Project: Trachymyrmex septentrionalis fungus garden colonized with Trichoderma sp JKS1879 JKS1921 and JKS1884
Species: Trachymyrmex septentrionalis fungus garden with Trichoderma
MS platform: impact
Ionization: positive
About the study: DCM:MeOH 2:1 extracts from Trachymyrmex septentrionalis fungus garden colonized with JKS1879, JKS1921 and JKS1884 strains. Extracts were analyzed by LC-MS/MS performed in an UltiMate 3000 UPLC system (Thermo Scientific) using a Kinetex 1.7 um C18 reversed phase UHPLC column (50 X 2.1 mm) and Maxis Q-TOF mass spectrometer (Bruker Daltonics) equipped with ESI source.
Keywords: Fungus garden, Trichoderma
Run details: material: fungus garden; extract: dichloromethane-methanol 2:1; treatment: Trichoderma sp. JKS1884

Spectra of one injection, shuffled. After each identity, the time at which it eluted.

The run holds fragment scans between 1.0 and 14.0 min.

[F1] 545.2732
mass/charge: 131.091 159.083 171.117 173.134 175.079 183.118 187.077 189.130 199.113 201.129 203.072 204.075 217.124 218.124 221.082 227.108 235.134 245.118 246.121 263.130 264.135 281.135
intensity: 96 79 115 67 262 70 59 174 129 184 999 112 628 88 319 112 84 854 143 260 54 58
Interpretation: The ion is C30H41O9+. Class: Prenol lipids. Confidence 0.97. RT 4.89 min.
Peaks:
m/z 281.135 C22H17+
m/z 263.130 C15H19O4+
m/z 245.118 C15H17O3+
m/z 235.134 C14H19O3+
m/z 227.108 C15H15O2+
m/z 221.082 C12H13O4+
m/z 217.124 C14H17O2+
m/z 203.072 C12H11O3+
m/z 201.129 C14H17O+
m/z 199.113 C14H15O+
m/z 187.077 C12H11O2+
m/z 183.118 C14H15+
m/z 173.134 C13H17+
m/z 171.117 C13H15+

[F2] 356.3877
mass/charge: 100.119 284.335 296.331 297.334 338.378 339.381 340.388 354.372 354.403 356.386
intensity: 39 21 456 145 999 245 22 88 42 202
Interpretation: Ion C23H50NO+, likely [M+H]+ of C23H49NO; structure open. Confidence 0.94. RT 7.15 min.
Peaks:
m/z 338.378 C23H48N+ loss of H2O
m/z 296.331 C20H42N+ loss of C3H8O

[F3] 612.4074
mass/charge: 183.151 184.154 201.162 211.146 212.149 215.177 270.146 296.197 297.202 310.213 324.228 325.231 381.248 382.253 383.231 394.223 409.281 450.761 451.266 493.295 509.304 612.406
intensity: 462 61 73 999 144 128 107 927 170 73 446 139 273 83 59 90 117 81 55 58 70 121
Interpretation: The ion is C29H54N7O7+. Confidence 0.90. RT 6.41 min.
Peaks:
m/z 612.406 C29H54N7O7+ precursor
m/z 493.295 C26H41N2O7+ loss of C3H13N5
m/z 451.266 C21H35N6O5+ loss of C8H19NO2
m/z 383.231 C18H31N4O5+
m/z 381.248 C14H33N6O6+
m/z 310.213 C16H28N3O3+
m/z 215.177 C11H23N2O2+
m/z 211.146 C11H19N2O2+
m/z 201.162 C10H21N2O2+
m/z 183.151 C10H19N2O+

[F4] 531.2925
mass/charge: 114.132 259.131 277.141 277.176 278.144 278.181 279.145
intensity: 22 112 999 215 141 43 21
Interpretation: The ion is C28H44NaO8+. Confidence 0.99. RT 3.89 min.
Peaks:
m/z 277.141 C14H22NaO4+
m/z 259.131 C14H20NaO3+

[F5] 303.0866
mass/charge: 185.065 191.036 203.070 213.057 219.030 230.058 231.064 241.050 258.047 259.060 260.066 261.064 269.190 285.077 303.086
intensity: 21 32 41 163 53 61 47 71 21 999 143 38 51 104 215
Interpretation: Ion C16H15O6+, likely [M+H]+ of C16H14O6; structure open. Confidence 0.99. RT 4.11 min.
Peaks:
m/z 303.086 C16H15O6+ precursor
m/z 285.077 C16H13O5+ loss of H2O
m/z 259.060 C14H11O5+ loss of C2H4O
m/z 241.050 C14H9O4+ loss of C2H6O2
m/z 219.030 C11H7O5+ loss of C5H8O
m/z 213.057 C13H9O3+ loss of C3H6O3

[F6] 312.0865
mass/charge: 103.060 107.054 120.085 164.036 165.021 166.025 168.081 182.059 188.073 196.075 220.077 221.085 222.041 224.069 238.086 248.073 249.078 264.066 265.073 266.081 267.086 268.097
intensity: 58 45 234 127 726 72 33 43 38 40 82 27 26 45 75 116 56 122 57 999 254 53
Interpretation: Ion C17H14NO5+, likely [M+H]+ of C17H13NO5; structure open. Confidence 0.95. RT 3.77 min.
Peaks:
m/z 268.097 C16H14NO3+ loss of CO2
m/z 266.081 C16H12NO3+ loss of CH2O2
m/z 264.066 C16H10NO3+ loss of CH4O2
m/z 248.073 C16H10NO2+ loss of CH2O2 + H2O
m/z 238.086 C15H12NO2+ loss of C2H2O3
m/z 220.077 C15H10NO+ loss of C2H4O4
m/z 164.036 C8H6NO3+ loss of C9H8O2

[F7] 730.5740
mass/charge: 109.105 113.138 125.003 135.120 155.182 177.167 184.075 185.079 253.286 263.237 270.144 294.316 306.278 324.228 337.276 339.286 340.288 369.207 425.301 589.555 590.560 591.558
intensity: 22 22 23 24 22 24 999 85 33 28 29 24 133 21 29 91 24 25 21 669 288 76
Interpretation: The ion is C41H81NO7P+. Class: Glycerophospholipids. Confidence 0.99. RT 7.50 min.
Peaks:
m/z 589.555 C39H73O3+ loss of C2H8NO4P
m/z 184.075 C5H15NO4P+

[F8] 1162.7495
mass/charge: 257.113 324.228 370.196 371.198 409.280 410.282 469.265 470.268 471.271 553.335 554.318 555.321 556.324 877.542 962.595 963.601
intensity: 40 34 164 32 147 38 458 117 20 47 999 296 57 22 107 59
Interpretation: Formula only (level 4): C56H99N13O13, [M+H]+. RT 6.16 min.

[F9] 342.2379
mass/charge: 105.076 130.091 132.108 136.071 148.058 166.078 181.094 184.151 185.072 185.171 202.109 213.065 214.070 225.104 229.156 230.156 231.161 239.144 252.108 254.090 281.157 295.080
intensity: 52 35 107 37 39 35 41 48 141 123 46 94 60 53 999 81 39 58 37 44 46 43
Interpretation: Ion C17H32N3O4+, likely [M+H]+ of C17H31N3O4; structure open. Confidence 0.90. RT 3.04 min.
Structure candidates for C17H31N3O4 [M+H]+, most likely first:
diprotin A, CCC(C)C(N)C(=O)N1CCCC1C(=O)NC(C(=O)O)C(C)CC (18%)
none of these (82%)
Peaks:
m/z 229.156 C11H21N2O3+ loss of C6H11NO
m/z 202.109 C9H16NO4+ loss of C8H16N2
m/z 185.072 C11H9N2O+ loss of C6H23NO3

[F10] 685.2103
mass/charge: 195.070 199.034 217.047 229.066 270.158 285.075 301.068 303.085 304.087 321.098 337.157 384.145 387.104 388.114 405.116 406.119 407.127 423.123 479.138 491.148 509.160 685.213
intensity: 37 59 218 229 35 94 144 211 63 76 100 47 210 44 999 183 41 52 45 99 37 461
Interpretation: Ion C32H38NaO15+, likely [M+Na]+ of C32H38O15; structure open. Confidence 0.96. RT 4.96 min.
Structure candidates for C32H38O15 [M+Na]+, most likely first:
CC1Cc2cc(O)cc(O)c2C(=O)OC(C)CC(=O)OC(C)Cc2cc(O)cc(O)c2C(=O)OC(C)CC(=O)OC(CO)CC(=O)O1 (13%)
CC1Cc2cc(O)cc(O)c2C(=O)OC(C)CC(=O)OCC(O)CC(=O)OC(C)Cc2cc(O)cc(O)c2C(=O)OC(C)CC(=O)O1 (10%)
none of these (77%)
Peaks:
m/z 685.213 C32H38NaO15+ precursor
m/z 405.116 C18H22NaO9+
m/z 337.157 C23H22NaO+
m/z 303.085 C14H16NaO6+
m/z 285.075 C14H14NaO5+
m/z 229.066 C17H9O+
m/z 217.047 C10H10NaO4+

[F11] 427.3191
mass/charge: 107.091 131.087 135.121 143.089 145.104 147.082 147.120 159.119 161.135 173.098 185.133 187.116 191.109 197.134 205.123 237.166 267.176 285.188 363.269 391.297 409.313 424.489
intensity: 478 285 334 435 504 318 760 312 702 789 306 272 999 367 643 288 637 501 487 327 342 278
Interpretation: The ion is C28H43O3+. Confidence 0.99. RT 7.09 min.
Peaks:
m/z 409.313 C28H41O2+ loss of H2O
m/z 363.269 C26H35O+ loss of C2H8O2
m/z 285.188 C19H25O2+ loss of C9H18O
m/z 267.176 C19H23O+ loss of C9H20O2
m/z 237.166 C18H21+ loss of C10H22O3
m/z 205.123 C13H17O2+
m/z 197.134 C15H17+
m/z 191.109 C12H15O2+
m/z 185.133 C14H17+
m/z 173.098 C12H13O+
m/z 159.119 C12H15+
m/z 147.082 C10H11O+
m/z 131.087 C10H11+

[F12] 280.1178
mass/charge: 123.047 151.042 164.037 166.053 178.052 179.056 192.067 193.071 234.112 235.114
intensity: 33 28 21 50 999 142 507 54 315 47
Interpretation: Ion C14H18NO5+, likely [M+H]+ of C14H17NO5; structure open. Class: Carboxylic acids and derivatives. Confidence 1.00. RT 3.58 min.
Structure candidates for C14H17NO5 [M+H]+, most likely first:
CC(C)CC(C(=O)O)N1Cc2c(O)cc(O)cc2C1=O (in silico) (22%)
none of these (78%)
Peaks:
m/z 234.112 C13H16NO3+ loss of CH2O2
m/z 192.067 C10H10NO3+ loss of C4H8O2
m/z 178.052 C9H8NO3+ loss of C5H10O2

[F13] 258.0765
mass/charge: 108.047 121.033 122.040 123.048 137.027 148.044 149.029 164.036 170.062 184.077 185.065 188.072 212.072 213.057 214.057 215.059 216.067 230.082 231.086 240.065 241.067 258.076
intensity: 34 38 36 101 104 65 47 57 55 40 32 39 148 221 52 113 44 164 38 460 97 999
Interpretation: Ion C14H12NO4+, likely [M+H]+ of C14H11NO4; structure open. Confidence 0.98. RT 3.25 min.
Structure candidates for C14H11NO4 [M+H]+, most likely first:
Clitocybin A, O=C1c2cc(O)cc(O)c2CN1c1ccc(O)cc1 (15%)
none of these (85%)
Peaks:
m/z 258.076 C14H12NO4+ precursor
m/z 240.065 C14H10NO3+ loss of H2O
m/z 230.082 C13H12NO3+ loss of CO
m/z 216.067 C12H10NO3+ loss of C2H2O
m/z 215.059 C12H9NO3+•
m/z 213.057 C13H9O3+ loss of CH3NO
m/z 212.072 C13H10NO2+ loss of CH2O2
m/z 188.072 C11H10NO2+ loss of C3H2O2
m/z 184.077 C12H10NO+ loss of C2H2O3
m/z 170.062 C11H8NO+ loss of C3H4O3
m/z 164.036 C8H6NO3+ loss of C6H6O

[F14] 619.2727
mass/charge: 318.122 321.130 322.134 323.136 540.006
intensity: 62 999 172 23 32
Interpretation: The ion is C30H44NaO12+. Confidence 0.91. RT 3.13 min.

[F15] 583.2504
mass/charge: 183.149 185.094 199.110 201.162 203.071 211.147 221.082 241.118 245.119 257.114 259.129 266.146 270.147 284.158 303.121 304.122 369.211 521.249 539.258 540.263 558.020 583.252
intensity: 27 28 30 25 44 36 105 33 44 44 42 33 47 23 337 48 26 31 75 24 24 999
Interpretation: The ion is C30H40NaO10+. Class: Prenol lipids. Confidence 0.99. RT 5.28 min.
Peaks:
m/z 583.252 C30H40NaO10+ precursor
m/z 369.211 C16H33O9+
m/z 245.119 C15H17O3+
m/z 221.082 C12H13O4+
m/z 199.110 C12H16NaO+
m/z 185.094 C11H14NaO+

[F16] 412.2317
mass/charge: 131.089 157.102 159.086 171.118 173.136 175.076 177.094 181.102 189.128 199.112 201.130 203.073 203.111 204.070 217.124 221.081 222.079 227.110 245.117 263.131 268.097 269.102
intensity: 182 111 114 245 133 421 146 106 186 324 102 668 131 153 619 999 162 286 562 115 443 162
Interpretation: The ion is C21H34NO7+. Confidence 0.94. RT 3.61 min.
Peaks:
m/z 268.097 C13H16O6+•
m/z 263.131 C15H19O4+ loss of C6H15NO3
m/z 221.081 C12H13O4+ loss of C9H21NO3
m/z 217.124 C14H17O2+ loss of C7H17NO5
m/z 203.073 C15H9N+•
m/z 199.112 C14H15O+
m/z 189.128 C13H17O+
m/z 181.102 C14H13+
m/z 175.076 C11H11O2+
m/z 171.118 C13H15+
m/z 157.102 C12H13+

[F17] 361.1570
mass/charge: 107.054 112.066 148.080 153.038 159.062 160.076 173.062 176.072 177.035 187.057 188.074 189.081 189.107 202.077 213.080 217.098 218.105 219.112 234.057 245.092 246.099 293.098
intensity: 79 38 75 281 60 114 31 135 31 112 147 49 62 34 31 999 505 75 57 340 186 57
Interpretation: [M+H]+ of C19H24N2O3S. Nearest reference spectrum Fusaperazine E, CSC1C(=O)N(C)C(=Cc2ccc(OCC=C(C)C)cc2)C(=O)N1C; the fit is partial, so an isomer is as likely. Belongs to Carboxylic acids and derivatives. RT 4.90 min.
Peaks:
m/z 245.092 C13H13N2O3+ loss of C6H12S
m/z 218.105 C12H14N2O2+•
m/z 217.098 C12H13N2O2+ loss of C7H12OS
m/z 189.107 C8H17N2OS+ loss of C11H8O2
m/z 188.074 C8H14NO2S+ loss of C11H11NO
m/z 187.057 C12H11S+ loss of C7H14N2O3
m/z 176.072 C10H10NO2+ loss of C9H15NOS
m/z 160.076 C10H10NO+
m/z 153.038 C8H9OS+
m/z 148.080 C6H14NOS+
m/z 107.054 C4H11OS+

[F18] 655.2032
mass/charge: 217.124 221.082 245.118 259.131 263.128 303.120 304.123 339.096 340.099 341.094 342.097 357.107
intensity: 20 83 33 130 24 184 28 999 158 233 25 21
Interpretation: The ion is C30H42Cl2NaO10+. Confidence 0.90. RT 4.28 min.
Peaks:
m/z 259.131 C14H20NaO3+
m/z 221.082 C12H13O4+
